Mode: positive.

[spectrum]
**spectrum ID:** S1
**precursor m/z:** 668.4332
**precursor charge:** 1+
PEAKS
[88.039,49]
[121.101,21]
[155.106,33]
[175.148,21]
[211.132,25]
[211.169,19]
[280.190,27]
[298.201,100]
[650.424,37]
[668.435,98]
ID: The ion is C36H62NO10+. (p = 0.93). Elutes at 725 s.
Assigned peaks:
  88.039: C3H6NO2+
  121.101: C9H13+
  155.106: C9H15O2+
  175.148: C13H19+
  211.132: C12H19O3+
  211.169: C13H23O2+
  280.190: C16H26NO3+
  298.201: C16H28NO4+
  650.424: C36H60NO9+ (loss of H2O)
  668.435: C36H62NO10+ precursor

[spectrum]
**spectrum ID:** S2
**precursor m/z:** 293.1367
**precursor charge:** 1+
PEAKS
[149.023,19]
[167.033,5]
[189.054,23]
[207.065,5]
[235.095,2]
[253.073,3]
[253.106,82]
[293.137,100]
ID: Ion formula probably C16H21O5+. (p = 0.78). Elutes at 726 s.
Assigned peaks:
  149.023: C8H5O3+ (loss of C8H16O2)
  167.033: C8H7O4+ (loss of C8H14O)
  189.054: C11H9O3+ (loss of C5H12O2)
  207.065: C11H11O4+ (loss of C5H10O)
  253.106: C13H17O5+ (loss of C3H4)
  293.137: C16H21O5+ precursor

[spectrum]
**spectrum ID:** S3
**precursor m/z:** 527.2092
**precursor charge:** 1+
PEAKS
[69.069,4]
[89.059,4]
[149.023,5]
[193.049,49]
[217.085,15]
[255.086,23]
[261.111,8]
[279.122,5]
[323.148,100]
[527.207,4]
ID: The ion is C25H35O12+. This ion alone may not settle the call. (p = 0.92). Elutes at 722 s.
Assigned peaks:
  89.059: C4H9O2+
  149.023: C8H5O3+
  193.049: C10H9O4+
  217.085: C13H13O3+
  255.086: C12H15O6+
  261.111: C15H17O4+
  279.122: C15H19O5+
  323.148: C17H23O6+
  527.207: C25H35O12+ precursor

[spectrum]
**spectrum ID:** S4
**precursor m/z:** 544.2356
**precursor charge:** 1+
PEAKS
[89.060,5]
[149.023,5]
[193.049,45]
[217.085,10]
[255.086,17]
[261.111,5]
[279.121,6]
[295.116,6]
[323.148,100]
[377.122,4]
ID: Ion C25H38NO12+, likely [M+NH4]+ of C25H34O12; structure open. (p = 0.87). Elutes at 719 s.
Assigned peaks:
  89.060: C4H9O2+
  149.023: C8H5O3+
  193.049: C10H9O4+
  217.085: C13H13O3+
  255.086: C12H15O6+
  261.111: C15H17O4+
  279.121: C15H19O5+
  295.116: C15H19O6+
  323.148: C17H23O6+

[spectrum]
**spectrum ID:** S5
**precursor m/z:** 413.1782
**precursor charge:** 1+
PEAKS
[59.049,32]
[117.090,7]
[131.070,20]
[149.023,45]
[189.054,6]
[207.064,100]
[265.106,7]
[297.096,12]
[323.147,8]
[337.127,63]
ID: Ion C20H29O9+, likely [M+H]+ of C20H28O9; structure open. Likely class: Benzene and substituted derivatives. (p = 0.85). Elutes at 719 s.
Assigned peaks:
  59.049: C3H7O+
  117.090: C6H13O2+
  131.070: C6H11O3+
  149.023: C8H5O3+
  189.054: C11H9O3+
  207.064: C11H11O4+
  265.106: C14H17O5+ (loss of C6H12O4)
  297.096: C14H17O7+ (loss of C6H12O2)
  323.147: C17H23O6+ (loss of C3H6O3)
  337.127: C17H21O7+ (loss of C3H8O2)

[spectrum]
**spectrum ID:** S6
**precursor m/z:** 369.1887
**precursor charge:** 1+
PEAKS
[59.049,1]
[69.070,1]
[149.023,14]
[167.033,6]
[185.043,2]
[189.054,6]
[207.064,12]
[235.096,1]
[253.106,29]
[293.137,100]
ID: Ion formula probably C19H29O7+. (p = 0.84). Elutes at 726 s.
Assigned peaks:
  149.023: C8H5O3+
  167.033: C8H7O4+
  189.054: C11H9O3+ (loss of C8H20O4)
  207.064: C11H11O4+ (loss of C8H18O3)
  253.106: C13H17O5+ (loss of C6H12O2)
  293.137: C16H21O5+ (loss of C3H8O2)

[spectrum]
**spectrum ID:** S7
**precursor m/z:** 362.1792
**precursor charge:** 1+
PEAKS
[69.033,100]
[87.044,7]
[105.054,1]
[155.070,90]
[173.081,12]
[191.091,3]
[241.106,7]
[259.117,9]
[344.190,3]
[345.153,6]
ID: Ion C16H28NO8+, likely [M+NH4]+ of C16H24O8; structure open. (p = 0.99). Elutes at 727 s.
Ranked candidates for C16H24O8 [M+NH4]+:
  CC1CC(=O)OC(C)CC(=O)OC(C)CC(=O)OC(C)CC(=O)O1 0.48
  CC=CC(=O)OC(C)CC(=O)OC(C)CC(=O)OC(C)CC(=O)O (in silico) 0.03
  not listed 0.49
Assigned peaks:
  69.033: C4H5O+
  87.044: C4H7O2+
  155.070: C8H11O3+
  173.081: C8H13O4+ (loss of C8H15NO4)
  241.106: C12H17O5+ (loss of C4H11NO3)
  259.117: C12H19O6+ (loss of C4H9NO2)
  345.153: C16H25O8+ (loss of NH3)

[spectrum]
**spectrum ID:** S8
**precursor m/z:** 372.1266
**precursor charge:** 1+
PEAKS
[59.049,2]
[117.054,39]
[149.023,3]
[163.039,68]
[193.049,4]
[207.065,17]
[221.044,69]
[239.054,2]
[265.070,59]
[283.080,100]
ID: Ion C16H22NO9+, likely [M+NH4]+ of C16H18O9; structure open. (p = 0.99). Elutes at 719 s.
Assigned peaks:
  117.054: C5H9O3+
  163.039: C9H7O3+
  207.065: C11H11O4+ (loss of C5H11NO5)
  221.044: C11H9O5+ (loss of C5H13NO4)
  265.070: C13H13O6+ (loss of C3H9NO3)
  283.080: C13H15O7+ (loss of C3H7NO2)

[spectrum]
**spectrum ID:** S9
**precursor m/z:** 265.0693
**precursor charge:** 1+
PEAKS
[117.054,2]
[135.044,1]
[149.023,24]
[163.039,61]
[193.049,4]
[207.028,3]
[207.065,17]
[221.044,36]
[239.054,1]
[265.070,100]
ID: The ion is C13H13O6+. (p = 0.91). Elutes at 723 s.
Assigned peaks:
  149.023: C8H5O3+ (loss of C5H8O3)
  163.039: C9H7O3+ (loss of C4H6O3)
  193.049: C10H9O4+ (loss of C3H4O2)
  207.028: C10H7O5+ (loss of C3H6O)
  207.065: C11H11O4+ (loss of C2H2O2)
  221.044: C11H9O5+ (loss of C2H4O)
  265.070: C13H13O6+ precursor

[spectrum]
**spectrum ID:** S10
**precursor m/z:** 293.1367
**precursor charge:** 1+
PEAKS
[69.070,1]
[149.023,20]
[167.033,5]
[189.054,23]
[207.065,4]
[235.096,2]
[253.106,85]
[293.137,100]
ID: Ion formula probably C16H21O5+. (p = 0.78). Elutes at 725 s.
Assigned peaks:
  149.023: C8H5O3+ (loss of C8H16O2)
  167.033: C8H7O4+ (loss of C8H14O)
  189.054: C11H9O3+ (loss of C5H12O2)
  207.065: C11H11O4+ (loss of C5H10O)
  253.106: C13H17O5+ (loss of C3H4)
  293.137: C16H21O5+ precursor

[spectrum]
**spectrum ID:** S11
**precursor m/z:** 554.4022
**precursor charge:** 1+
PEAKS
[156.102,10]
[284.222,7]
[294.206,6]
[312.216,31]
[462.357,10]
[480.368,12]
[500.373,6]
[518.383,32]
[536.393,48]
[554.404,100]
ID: Ion C31H56NO7+, likely [M+H]+ of C31H55NO7; structure open. (p = 0.72). Elutes at 722 s.
Assigned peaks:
  156.102: C8H14NO2+
  284.222: C16H30NO3+
  294.206: C17H28NO3+
  312.216: C17H30NO4+
  462.357: C28H48NO4+ (loss of C3H8O3)
  480.368: C28H50NO5+ (loss of C3H6O2)
  500.373: C31H50NO4+ (loss of 3 H2O)
  518.383: C31H52NO5+ (loss of 2 H2O)
  536.393: C31H54NO6+ (loss of H2O)
  554.404: C31H56NO7+ precursor

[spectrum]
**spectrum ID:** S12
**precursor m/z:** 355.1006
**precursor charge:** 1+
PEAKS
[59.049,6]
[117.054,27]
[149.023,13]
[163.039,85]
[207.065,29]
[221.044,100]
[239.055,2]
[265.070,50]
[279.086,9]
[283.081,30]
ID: The ion is C16H19O9+. (p = 0.99). Elutes at 722 s.
Assigned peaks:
  59.049: C3H7O+
  117.054: C5H9O3+
  149.023: C8H5O3+
  163.039: C9H7O3+ (loss of C7H12O6)
  207.065: C11H11O4+ (loss of C5H8O5)
  221.044: C11H9O5+ (loss of C5H10O4)
  265.070: C13H13O6+ (loss of C3H6O3)
  279.086: C14H15O6+ (loss of C2H4O3)
  283.081: C13H15O7+ (loss of C3H4O2)

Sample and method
Source given for the study: environmental samples
MS platform: LTQ Orbitrap Elite
This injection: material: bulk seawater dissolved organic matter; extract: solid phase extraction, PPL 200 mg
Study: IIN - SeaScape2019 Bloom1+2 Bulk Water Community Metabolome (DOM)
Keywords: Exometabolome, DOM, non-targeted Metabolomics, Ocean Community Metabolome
